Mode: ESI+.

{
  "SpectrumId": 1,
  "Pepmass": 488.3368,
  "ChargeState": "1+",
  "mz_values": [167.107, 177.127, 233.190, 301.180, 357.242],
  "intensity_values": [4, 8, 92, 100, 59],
  "annotation": ["C10H15O2+", "C12H17O+", "C16H25O+", "C19H25O3+", "C23H33O3+"]
}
Ion formula probably C29H46NO5+. RT = 7.1 min

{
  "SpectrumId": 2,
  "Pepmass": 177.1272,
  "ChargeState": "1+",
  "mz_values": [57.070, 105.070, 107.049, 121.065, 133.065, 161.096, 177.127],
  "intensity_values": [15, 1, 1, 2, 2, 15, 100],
  "annotation": ["C4H9+", "C8H9+ loss of C4H8O", "C7H7O+ loss of C5H10", "C8H9O+ loss of C4H8", "C9H9O+ loss of C3H8", "C11H13O+ loss of CH4", "C12H17O+ precursor"]
}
The ion is C12H17O+. RT = 7.1 min

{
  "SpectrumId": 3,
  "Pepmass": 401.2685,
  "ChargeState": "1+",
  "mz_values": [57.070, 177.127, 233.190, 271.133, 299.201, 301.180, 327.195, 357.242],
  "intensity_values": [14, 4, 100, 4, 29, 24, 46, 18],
  "annotation": ["C4H9+", "C12H17O+", "C16H25O+", "C17H19O3+", "C20H27O2+", "C19H25O3+", "C21H27O3+ loss of C4H10O", "C23H33O3+ loss of C2H4O"]
}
Ion C25H37O4+, likely [M+H]+ of C25H36O4; structure open. RT = 7.1 min

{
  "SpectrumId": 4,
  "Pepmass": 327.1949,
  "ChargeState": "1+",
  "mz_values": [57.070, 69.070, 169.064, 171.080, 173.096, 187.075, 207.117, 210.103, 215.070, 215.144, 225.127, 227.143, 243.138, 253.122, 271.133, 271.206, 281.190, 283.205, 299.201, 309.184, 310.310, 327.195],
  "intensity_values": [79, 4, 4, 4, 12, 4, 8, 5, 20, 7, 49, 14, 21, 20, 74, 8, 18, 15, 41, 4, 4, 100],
  "annotation": ["C4H9+", "C5H9+", "", "C12H11O+", "C12H13O+", "C12H11O2+", "C16H15+", "", "C13H11O3+", "C15H19O+", "C16H17O+", "C16H19O+", "C16H19O2+ loss of C5H8O", "C17H17O2+ loss of C4H10O", "C17H19O3+ loss of C4H8", "C19H27O+ loss of C2O2", "C20H25O+ loss of CH2O2", "C20H27O+ loss of CO2", "C20H27O2+ loss of CO", "", "", "C21H27O3+ precursor"]
}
The ion is C21H27O3+. RT = 7.1 min

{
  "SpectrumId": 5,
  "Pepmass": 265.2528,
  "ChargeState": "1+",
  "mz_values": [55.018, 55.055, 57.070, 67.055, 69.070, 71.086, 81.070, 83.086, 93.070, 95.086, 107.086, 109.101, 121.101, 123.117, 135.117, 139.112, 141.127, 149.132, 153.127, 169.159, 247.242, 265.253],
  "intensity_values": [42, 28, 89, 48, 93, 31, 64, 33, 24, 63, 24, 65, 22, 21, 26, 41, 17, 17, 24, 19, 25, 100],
  "annotation": ["C3H3O+", "C4H7+", "C4H9+", "C5H7+", "C5H9+", "C5H11+", "C6H9+", "C6H11+", "C7H9+", "C7H11+", "C8H11+", "C8H13+", "C9H13+", "C9H15+", "C10H15+", "C9H15O+", "C9H17O+", "C11H17+", "C10H17O+", "C11H21O+ loss of C7H12", "C18H31+ loss of H2O", "C18H33O+ precursor"]
}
The ion is C18H33O+. RT = 7.1 min

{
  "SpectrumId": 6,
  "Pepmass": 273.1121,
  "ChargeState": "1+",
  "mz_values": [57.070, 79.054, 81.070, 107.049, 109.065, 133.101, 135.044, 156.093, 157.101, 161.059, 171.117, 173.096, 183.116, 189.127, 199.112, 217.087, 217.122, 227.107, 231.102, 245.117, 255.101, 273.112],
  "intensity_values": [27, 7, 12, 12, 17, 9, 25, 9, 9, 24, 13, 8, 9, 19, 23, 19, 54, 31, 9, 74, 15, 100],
  "annotation": ["C4H9+", "C6H7+", "C6H9+", "C7H7O+", "C7H9O+", "C10H13+", "C8H7O2+", "C12H12+•", "C12H13+", "C10H9O2+", "C13H15+", "C12H13O+", "C14H15+ loss of C2H2O4", "C13H17O+ loss of C3O3", "C14H15O+ loss of C2H2O3", "C13H13O3+ loss of C3H4O", "C14H17O2+ loss of C2O2", "C15H15O2+ loss of CH2O2", "C14H15O3+ loss of C2H2O", "C15H17O3+ loss of CO", "C16H15O3+ loss of H2O", "C16H17O4+ precursor"]
}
The ion is C16H17O4+. RT = 7.1 min

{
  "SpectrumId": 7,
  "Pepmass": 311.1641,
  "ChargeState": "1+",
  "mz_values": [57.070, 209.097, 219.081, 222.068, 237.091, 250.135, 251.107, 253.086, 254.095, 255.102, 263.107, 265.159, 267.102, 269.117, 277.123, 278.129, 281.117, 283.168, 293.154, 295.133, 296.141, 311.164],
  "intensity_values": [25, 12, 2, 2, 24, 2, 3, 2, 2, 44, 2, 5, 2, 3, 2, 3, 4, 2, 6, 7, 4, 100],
  "annotation": ["C4H9+", "C15H13O+", "", "", "C16H13O2+ loss of C4H10O", "", "C17H15O2+ loss of C3H8O", "C16H13O3+ loss of C4H10", "", "C16H15O3+ loss of C4H8", "C18H15O2+ loss of C2H8O", "C19H21O+ loss of CH2O2", "C17H15O3+ loss of C3H8", "C17H17O3+ loss of C3H6", "C19H17O2+ loss of CH6O", "", "C18H17O3+ loss of C2H6", "C19H23O2+ loss of CO", "C20H21O2+ loss of H2O", "C19H19O3+ loss of CH4", "", "C20H23O3+ precursor"]
}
The ion is C20H23O3+. RT = 7.2 min

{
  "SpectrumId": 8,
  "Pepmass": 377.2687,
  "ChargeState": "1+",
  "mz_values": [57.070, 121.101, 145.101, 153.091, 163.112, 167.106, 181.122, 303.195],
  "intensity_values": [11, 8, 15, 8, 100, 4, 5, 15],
  "annotation": ["C4H9+", "C9H13+", "C11H13+", "C9H13O2+", "C11H15O+", "C10H15O2+", "C11H17O2+", "C19H27O3+ loss of C4H10O"]
}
The ion is C23H37O4+. RT = 7.2 min

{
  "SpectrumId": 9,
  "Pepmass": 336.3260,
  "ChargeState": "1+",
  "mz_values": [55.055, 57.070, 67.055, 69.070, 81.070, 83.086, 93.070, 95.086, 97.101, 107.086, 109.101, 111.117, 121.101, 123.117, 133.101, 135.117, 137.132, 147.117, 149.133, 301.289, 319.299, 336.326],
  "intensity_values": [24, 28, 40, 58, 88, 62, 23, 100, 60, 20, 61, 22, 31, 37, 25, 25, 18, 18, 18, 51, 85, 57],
  "annotation": ["C4H7+", "C4H9+", "C5H7+", "C5H9+", "C6H9+", "C6H11+", "C7H9+", "C7H11+", "C7H13+", "C8H11+", "C8H13+", "C8H15+", "C9H13+", "C9H15+", "C10H13+", "C10H15+", "C10H17+", "C11H15+", "C11H17+", "C22H37+ loss of H2O + NH3", "C22H39O+ loss of NH3", "C22H42NO+ precursor"]
}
Ion C22H42NO+, likely [M+H]+ of C22H41NO; structure open. RT = 7.2 min

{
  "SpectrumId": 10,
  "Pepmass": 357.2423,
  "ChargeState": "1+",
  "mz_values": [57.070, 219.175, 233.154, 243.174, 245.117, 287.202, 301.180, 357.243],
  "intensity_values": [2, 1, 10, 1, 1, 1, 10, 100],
  "annotation": ["C4H9+", "C15H23O+", "C15H21O2+", "C17H23O+", "C15H17O3+", "", "C19H25O3+ loss of C4H8", "C23H33O3+ precursor"]
}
The ion is C23H33O3+. RT = 7.2 min

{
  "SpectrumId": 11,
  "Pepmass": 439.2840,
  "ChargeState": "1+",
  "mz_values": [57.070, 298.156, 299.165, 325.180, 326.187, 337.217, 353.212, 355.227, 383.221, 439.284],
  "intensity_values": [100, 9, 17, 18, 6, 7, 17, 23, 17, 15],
  "annotation": ["C4H9+", "", "C19H23O3+", "C21H25O3+", "", "C23H29O2+", "C23H29O3+ loss of C5H10O", "C23H31O3+ loss of C5H8O", "C24H31O4+ loss of C4H8", "C28H39O4+ precursor"]
}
Ion formula probably C28H39O4+. RT = 7.3 min

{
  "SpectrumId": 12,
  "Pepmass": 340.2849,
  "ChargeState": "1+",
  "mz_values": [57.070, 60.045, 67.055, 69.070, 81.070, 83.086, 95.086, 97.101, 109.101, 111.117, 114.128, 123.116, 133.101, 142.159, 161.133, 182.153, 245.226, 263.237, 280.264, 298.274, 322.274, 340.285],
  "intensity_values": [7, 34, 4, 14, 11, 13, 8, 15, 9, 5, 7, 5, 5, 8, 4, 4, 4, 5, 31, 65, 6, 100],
  "annotation": ["C4H9+", "C2H6NO+", "C5H7+", "C5H9+", "C6H9+", "C6H11+", "C7H11+", "C7H13+", "C8H13+", "C8H15+", "C7H16N+", "C9H15+", "C10H13+", "C9H20N+", "C12H17+", "C11H20NO+", "C18H29+ loss of C2H9NO3", "C18H31O+ loss of C2H7NO2", "C18H34NO+ loss of C2H4O2", "C18H36NO2+ loss of C2H2O", "C20H36NO2+ loss of H2O", "C20H38NO3+ precursor"]
}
The ion is C20H38NO3+. RT = 7.3 min

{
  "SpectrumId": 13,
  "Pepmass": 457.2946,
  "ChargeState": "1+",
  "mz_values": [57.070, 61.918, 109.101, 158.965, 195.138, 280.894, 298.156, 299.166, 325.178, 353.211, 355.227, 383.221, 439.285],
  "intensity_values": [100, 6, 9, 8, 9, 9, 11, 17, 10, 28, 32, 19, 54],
  "annotation": ["C4H9+", "", "C8H13+", "", "C12H19O2+", "", "C19H22O3+•", "", "", "C23H29O3+", "C23H31O3+", "C24H31O4+ loss of C4H10O", "C28H39O4+ loss of H2O"]
}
The ion is C28H41O5+. RT = 7.3 min

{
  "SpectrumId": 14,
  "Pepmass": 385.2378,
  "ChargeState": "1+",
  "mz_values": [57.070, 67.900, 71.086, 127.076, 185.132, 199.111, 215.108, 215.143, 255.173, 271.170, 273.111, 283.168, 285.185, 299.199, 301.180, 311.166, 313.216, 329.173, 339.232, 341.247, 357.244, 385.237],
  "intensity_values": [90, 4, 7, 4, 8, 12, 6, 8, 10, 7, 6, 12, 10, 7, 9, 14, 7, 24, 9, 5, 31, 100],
  "annotation": ["C4H9+", "", "C5H11+", "C7H11O2+", "C14H17+", "C14H15O+", "C14H15O2+", "C15H19O+", "", "C18H23O2+", "", "C19H23O2+", "C19H25O2+", "", "C19H25O3+ loss of C5H8O", "", "C21H29O2+ loss of C3H4O2", "", "C23H31O2+ loss of CH2O2", "C23H33O2+ loss of CO2", "", "C24H33O4+ precursor"]
}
The ion is C24H33O4+. RT = 7.3 min

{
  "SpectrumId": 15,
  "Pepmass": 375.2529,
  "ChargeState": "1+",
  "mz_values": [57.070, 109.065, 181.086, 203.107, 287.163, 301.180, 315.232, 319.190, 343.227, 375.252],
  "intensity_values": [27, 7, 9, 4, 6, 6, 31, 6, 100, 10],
  "annotation": ["C4H9+", "C7H9O+", "C10H13O3+", "C13H15O2+", "C18H23O3+ loss of C5H12O", "C19H25O3+ loss of C4H10O", "C21H31O2+ loss of C2H4O2", "C19H27O4+ loss of C4H8", "C22H31O3+ loss of CH4O", "C23H35O4+ precursor"]
}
The ion is C23H35O4+. Likely class: Organooxygen compounds. RT = 7.3 min

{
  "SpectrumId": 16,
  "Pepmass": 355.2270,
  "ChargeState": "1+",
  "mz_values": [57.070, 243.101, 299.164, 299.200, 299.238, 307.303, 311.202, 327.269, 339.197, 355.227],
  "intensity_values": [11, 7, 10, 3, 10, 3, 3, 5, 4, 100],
  "annotation": ["C4H9+", "C15H15O3+", "C19H23O3+ loss of C4H8", "C20H27O2+ loss of C3H4O", "C21H31O+ loss of C2O2", "", "", "", "", "C23H31O3+ precursor"]
}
The ion is C23H31O3+. RT = 7.4 min

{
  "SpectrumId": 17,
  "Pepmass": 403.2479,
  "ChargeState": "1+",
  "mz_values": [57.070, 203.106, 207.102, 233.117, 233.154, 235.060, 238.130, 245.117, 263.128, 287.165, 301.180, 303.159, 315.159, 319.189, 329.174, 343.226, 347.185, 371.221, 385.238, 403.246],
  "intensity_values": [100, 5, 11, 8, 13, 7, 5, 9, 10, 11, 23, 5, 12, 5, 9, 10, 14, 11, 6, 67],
  "annotation": ["C4H9+", "C13H15O2+", "C12H15O3+", "C14H17O3+", "C15H21O2+", "C12H11O5+", "", "C15H17O3+", "C15H19O4+", "C18H23O3+", "C19H25O3+", "C18H23O4+", "C19H23O4+ loss of C5H12O", "", "C20H25O4+ loss of C4H10O", "C22H31O3+ loss of C2H4O2", "C20H27O5+ loss of C4H8", "C23H31O4+ loss of CH4O", "C24H33O4+ loss of H2O", "C24H35O5+ precursor"]
}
Ion C24H35O5+, likely [M+H]+ of C24H34O5; structure open. RT = 7.4 min

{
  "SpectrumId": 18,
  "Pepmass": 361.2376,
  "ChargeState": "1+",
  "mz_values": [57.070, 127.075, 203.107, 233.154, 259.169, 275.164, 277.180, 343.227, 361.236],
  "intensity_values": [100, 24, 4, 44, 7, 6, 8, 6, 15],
  "annotation": ["C4H9+", "C7H11O2+", "C13H15O2+", "C15H21O2+", "C17H23O2+", "C17H23O3+ loss of C5H10O", "C17H25O3+ loss of C5H8O", "C22H31O3+ loss of H2O", "C22H33O4+ precursor"]
}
The ion is C22H33O4+. RT = 7.4 min

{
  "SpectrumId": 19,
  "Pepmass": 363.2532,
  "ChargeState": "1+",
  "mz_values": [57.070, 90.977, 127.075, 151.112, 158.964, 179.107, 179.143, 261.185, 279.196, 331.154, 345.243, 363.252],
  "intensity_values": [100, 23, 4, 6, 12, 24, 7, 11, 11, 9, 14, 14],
  "annotation": ["C4H9+", "", "C7H11O2+", "C10H15O+", "", "C11H15O2+", "C12H19O+", "C17H25O2+", "C17H27O3+ loss of C5H8O", "", "C22H33O3+ loss of H2O", "C22H35O4+ precursor"]
}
The ion is C22H35O4+. RT = 7.5 min

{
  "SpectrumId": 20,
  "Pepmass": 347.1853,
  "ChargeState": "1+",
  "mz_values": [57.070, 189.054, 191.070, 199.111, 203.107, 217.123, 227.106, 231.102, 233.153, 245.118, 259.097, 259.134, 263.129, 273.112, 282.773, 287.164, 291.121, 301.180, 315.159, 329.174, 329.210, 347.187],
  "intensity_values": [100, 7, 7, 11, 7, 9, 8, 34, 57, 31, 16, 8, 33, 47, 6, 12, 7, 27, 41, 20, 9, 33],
  "annotation": ["C4H9+", "C11H9O3+", "C11H11O3+", "C14H15O+", "C13H15O2+", "C14H17O2+", "C15H15O2+", "C14H15O3+", "C15H21O2+", "C15H17O3+", "C15H15O4+ loss of C5H12O", "C16H19O3+ loss of C4H8O2", "C15H19O4+ loss of C5H8O", "C16H17O4+ loss of C4H10O", "", "C18H23O3+ loss of C2H4O2", "", "C19H25O3+ loss of CH2O2", "C19H23O4+ loss of CH4O", "C20H25O4+ loss of H2O", "", "C20H27O5+ precursor"]
}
The ion is C20H27O5+. RT = 7.5 min

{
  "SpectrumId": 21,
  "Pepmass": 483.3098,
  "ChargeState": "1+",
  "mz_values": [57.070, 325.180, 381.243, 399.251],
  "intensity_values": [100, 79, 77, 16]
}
No annotation. RT = 7.5 min

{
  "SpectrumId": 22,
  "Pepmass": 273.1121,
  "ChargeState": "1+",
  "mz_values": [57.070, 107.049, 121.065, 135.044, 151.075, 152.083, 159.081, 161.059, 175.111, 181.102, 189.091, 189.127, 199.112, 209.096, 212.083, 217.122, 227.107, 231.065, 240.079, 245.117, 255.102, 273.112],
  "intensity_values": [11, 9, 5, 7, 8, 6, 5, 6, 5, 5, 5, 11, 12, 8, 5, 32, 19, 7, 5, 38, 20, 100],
  "annotation": ["C4H9+", "C7H7O+", "C8H9O+", "C8H7O2+", "C9H11O2+", "C9H12O2+•", "C11H11O+", "C10H9O2+", "C12H15O+ loss of C4H2O3", "C14H13+ loss of C2H4O4", "C12H13O2+ loss of C4H4O2", "C13H17O+ loss of C3O3", "C14H15O+ loss of C2H2O3", "C15H13O+ loss of CH2O2 + H2O", "C14H12O2+•", "C14H17O2+ loss of C2O2", "C15H15O2+ loss of CH2O2", "C13H11O4+ loss of C3H6", "", "C15H17O3+ loss of CO", "C16H15O3+ loss of H2O", "C16H17O4+ precursor"]
}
The ion is C16H17O4+. RT = 7.5 min

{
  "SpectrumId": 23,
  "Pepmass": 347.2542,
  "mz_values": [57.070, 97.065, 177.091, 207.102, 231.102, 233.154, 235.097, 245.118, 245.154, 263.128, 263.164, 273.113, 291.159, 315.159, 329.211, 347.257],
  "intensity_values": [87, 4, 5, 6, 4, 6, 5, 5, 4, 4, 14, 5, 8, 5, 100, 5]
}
No confident match or formula. RT = 7.5 min

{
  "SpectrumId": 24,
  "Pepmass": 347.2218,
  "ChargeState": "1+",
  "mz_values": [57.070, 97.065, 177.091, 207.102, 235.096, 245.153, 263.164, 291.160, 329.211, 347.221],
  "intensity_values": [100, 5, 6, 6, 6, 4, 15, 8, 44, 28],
  "annotation": ["C4H9+", "C6H9O+", "C11H13O2+", "C12H15O3+", "C13H15O4+", "C16H21O2+", "C16H23O3+ loss of C5H8O", "C17H23O4+ loss of C4H8", "C21H29O3+ loss of H2O", "C21H31O4+ precursor"]
}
Ion C21H31O4+, likely [M+H]+ of C21H30O4; structure open. RT = 7.6 min.
Ranked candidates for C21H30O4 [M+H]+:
  CC(C)=CCC(=O)C1(O)C=C(C(=O)CC(C)C)C(=O)C1CC=C(C)C 0.19
  CC(C)=CCC1=C(O)C(CC=C(C)C)C(=O)C(C(=O)CC(C)C)=C1O 0.16
  CC(C)=CCC1=CC(=O)C(O)(CC=C(C)C)C(O)=C1C(=O)CC(C)C 0.04
  none of these 0.61

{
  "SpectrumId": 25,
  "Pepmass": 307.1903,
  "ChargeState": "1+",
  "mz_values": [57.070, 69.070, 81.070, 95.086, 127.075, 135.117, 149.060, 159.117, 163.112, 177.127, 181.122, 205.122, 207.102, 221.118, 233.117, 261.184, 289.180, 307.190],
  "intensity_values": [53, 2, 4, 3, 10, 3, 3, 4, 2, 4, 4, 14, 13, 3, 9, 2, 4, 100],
  "annotation": ["C4H9+", "C5H9+", "C6H9+", "C7H11+", "C7H11O2+", "C10H15+", "C9H9O2+", "C12H15+", "C11H15O+", "C12H17O+", "C11H17O2+", "C13H17O2+", "C12H15O3+", "C13H17O3+ loss of C5H10O", "C14H17O3+ loss of C4H10O", "C17H25O2+ loss of CH2O2", "C18H25O3+ loss of H2O", "C18H27O4+ precursor"]
}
The ion is C18H27O4+. RT = 7.6 min

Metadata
Source given for the study: environmental samples
MS platform: Q Exactive
Method: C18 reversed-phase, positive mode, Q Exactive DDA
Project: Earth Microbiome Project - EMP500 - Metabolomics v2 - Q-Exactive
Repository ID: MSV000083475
